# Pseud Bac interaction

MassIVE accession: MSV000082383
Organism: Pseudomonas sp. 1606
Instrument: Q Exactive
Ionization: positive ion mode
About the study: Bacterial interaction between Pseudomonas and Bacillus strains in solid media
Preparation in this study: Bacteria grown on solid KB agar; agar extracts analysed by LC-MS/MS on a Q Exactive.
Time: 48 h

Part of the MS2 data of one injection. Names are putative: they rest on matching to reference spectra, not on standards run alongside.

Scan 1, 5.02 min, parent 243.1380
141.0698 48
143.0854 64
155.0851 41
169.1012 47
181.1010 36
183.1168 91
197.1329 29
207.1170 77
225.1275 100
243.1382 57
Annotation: The ion is C16H19O2+. Confidence 1.00.
Ranked candidates: 6-[2-[(E)-3-hydroxybut-1-enyl]phenyl]hex-5-enoic acid, CC(O)C=Cc1ccccc1C=CCCCC(=O)O as [M+H-H2O]+, p=21%; O=C1CCC2(O1)C1CCC2Cc2ccccc2C1 as [M+H]+, p=4%; O=C(O)CCC1(O)C2CCC1Cc1ccccc1C2 as [M+H-H2O]+, p=3%; not listed, p=72%
Peaks: m/z 243.1382 C16H19O2+ (precursor); m/z 225.1275 C16H17O+ (loss of H2O); m/z 207.1170 C16H15+ (loss of 2 H2O); m/z 197.1329 C15H17+ (loss of CH2O2); m/z 183.1168 C14H15+ (loss of C2H4O2); m/z 181.1010 C14H13+ (loss of C2H6O2); m/z 169.1012 C13H13+ (loss of C3H6O2); m/z 155.0851 C12H11+ (loss of C4H8O2); m/z 143.0854 C11H11+ (loss of C5H8O2); m/z 141.0698 C11H9+ (loss of C5H10O2)

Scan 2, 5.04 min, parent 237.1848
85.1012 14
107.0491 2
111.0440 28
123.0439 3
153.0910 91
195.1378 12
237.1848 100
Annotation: Level 2: 2-n-hexyl-5-n-propylresorcinol | C15H24O2 | [M+H]+ | CCCCCCc1c(O)cc(CCC)cc1O. Class: Benzenoids > Benzene and substituted derivatives.
Peaks: m/z 237.1848 C15H25O2+ (precursor); m/z 195.1378 C12H19O2+ (loss of C3H6); m/z 153.0910 C9H13O2+ (loss of C6H12); m/z 123.0439 C7H7O2+ (loss of C8H18); m/z 111.0440 C6H7O2+ (loss of C9H18); m/z 107.0491 C7H7O+ (loss of C8H18O); m/z 85.1012 C6H13+ (loss of C9H12O2)

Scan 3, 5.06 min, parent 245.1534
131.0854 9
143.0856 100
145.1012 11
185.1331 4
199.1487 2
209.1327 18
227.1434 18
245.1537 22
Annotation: The ion is C16H21O2+. Confidence 1.00.
Peaks: m/z 245.1537 C16H21O2+ (precursor); m/z 227.1434 C16H19O+ (loss of H2O); m/z 209.1327 C16H17+ (loss of 2 H2O); m/z 185.1331 C14H17+ (loss of C2H4O2); m/z 145.1012 C11H13+ (loss of C5H8O2); m/z 143.0856 C11H11+ (loss of C5H10O2); m/z 131.0854 C10H11+ (loss of C6H10O2)

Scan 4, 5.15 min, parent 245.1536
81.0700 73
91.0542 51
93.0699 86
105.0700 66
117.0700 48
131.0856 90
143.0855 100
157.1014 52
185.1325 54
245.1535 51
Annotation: The ion is C16H21O2+. Confidence 1.00.
Peaks: m/z 245.1535 C16H21O2+ (precursor); m/z 185.1325 C14H17+ (loss of C2H4O2); m/z 157.1014 C12H13+ (loss of C4H8O2); m/z 143.0855 C11H11+ (loss of C5H10O2); m/z 131.0856 C10H11+ (loss of C6H10O2); m/z 117.0700 C9H9+ (loss of C7H12O2); m/z 105.0700 C8H9+ (loss of C8H12O2); m/z 93.0699 C7H9+ (loss of C9H12O2); m/z 91.0542 C7H7+ (loss of C9H14O2); m/z 81.0700 C6H9+ (loss of C10H12O2)

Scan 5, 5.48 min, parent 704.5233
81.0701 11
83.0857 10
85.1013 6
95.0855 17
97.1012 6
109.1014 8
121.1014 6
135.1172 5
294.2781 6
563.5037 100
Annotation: PE 33:1, C38H74NO8P, [M+H]+; phosphatidylethanolamine by its class-specific fragments.
Peaks: m/z 563.5037 C36H67O4+ (loss of C2H8NO4P); m/z 294.2781 C19H36NO+; m/z 135.1172 C10H15+; m/z 121.1014 C9H13+; m/z 109.1014 C8H13+; m/z 97.1012 C7H13+; m/z 95.0855 C7H11+; m/z 85.1013 C6H13+; m/z 83.0857 C6H11+; m/z 81.0701 C6H9+

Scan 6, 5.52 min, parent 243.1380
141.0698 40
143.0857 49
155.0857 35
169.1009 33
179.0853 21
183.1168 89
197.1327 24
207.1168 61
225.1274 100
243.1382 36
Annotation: The ion is C16H19O2+. Confidence 1.00.
Peaks: m/z 243.1382 C16H19O2+ (precursor); m/z 225.1274 C16H17O+ (loss of H2O); m/z 207.1168 C16H15+ (loss of 2 H2O); m/z 197.1327 C15H17+ (loss of CH2O2); m/z 183.1168 C14H15+ (loss of C2H4O2); m/z 179.0853 C14H11+ (loss of C2H8O2); m/z 169.1009 C13H13+ (loss of C3H6O2); m/z 155.0857 C12H11+ (loss of C4H8O2); m/z 143.0857 C11H11+ (loss of C5H8O2); m/z 141.0698 C11H9+ (loss of C5H10O2)

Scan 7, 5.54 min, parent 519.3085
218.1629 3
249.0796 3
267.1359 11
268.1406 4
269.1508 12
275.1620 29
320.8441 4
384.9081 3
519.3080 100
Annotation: No annotation.

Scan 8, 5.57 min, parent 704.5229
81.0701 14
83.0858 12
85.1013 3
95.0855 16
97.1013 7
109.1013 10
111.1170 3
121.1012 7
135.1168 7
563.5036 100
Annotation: Fragments are those of a phosphatidylethanolamine. Mass fits PE 33:1, C38H74NO8P, as [M+H]+.
Peaks: m/z 563.5036 C36H67O4+ (loss of C2H8NO4P); m/z 135.1168 C10H15+; m/z 121.1012 C9H13+; m/z 109.1013 C8H13+; m/z 97.1013 C7H13+; m/z 95.0855 C7H11+; m/z 83.0858 C6H11+; m/z 81.0701 C6H9+

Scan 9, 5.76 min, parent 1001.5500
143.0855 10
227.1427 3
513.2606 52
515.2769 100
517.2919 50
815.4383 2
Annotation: Unknown.

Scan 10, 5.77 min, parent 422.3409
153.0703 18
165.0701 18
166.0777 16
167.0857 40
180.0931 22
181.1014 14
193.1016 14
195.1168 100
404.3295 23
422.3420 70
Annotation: The ion is C29H44NO+. Confidence 0.98.
Peaks: m/z 422.3420 C29H44NO+ (precursor); m/z 404.3295 C29H42N+ (loss of H2O); m/z 195.1168 C15H15+; m/z 193.1016 C15H13+; m/z 181.1014 C14H13+; m/z 180.0931 C14H12+•; m/z 167.0857 C13H11+; m/z 166.0777 C13H10+•; m/z 165.0701 C13H9+; m/z 153.0703 C12H9+

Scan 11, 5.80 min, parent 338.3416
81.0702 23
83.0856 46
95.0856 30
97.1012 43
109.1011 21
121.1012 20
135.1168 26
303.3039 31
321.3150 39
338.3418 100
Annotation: The ion is C22H44NO+. Class: Fatty Acyls. Confidence 1.00.
Peaks: m/z 338.3418 C22H44NO+ (precursor); m/z 321.3150 C22H41O+ (loss of NH3); m/z 303.3039 C22H39+ (loss of H2O + NH3); m/z 135.1168 C10H15+; m/z 121.1012 C9H13+; m/z 109.1011 C8H13+; m/z 97.1012 C7H13+; m/z 95.0856 C7H11+; m/z 83.0856 C6H11+; m/z 81.0702 C6H9+

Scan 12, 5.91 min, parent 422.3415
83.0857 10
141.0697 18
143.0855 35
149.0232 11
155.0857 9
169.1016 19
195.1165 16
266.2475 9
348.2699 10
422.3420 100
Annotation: Tentative composition C29H44NO+. Confidence 0.65.
Peaks: m/z 422.3420 C29H44NO+ (precursor); m/z 348.2699 C25H34N+ (loss of C4H10O); m/z 266.2475 C17H32NO+ (loss of C12H12); m/z 195.1165 C15H15+; m/z 169.1016 C13H13+; m/z 155.0857 C12H11+; m/z 143.0855 C11H11+; m/z 141.0697 C11H9+; m/z 83.0857 C6H11+

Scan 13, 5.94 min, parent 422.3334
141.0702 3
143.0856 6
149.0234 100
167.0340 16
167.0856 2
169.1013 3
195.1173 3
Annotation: No annotation.

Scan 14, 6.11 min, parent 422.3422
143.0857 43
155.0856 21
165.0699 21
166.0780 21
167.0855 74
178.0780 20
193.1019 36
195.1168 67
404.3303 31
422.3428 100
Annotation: The ion is C29H44NO+. Confidence 0.98.
Peaks: m/z 422.3428 C29H44NO+ (precursor); m/z 404.3303 C29H42N+ (loss of H2O); m/z 195.1168 C15H15+; m/z 193.1019 C15H13+; m/z 178.0780 C14H10+•; m/z 167.0855 C13H11+; m/z 166.0780 C13H10+•; m/z 165.0699 C13H9+; m/z 155.0856 C12H11+; m/z 143.0857 C11H11+
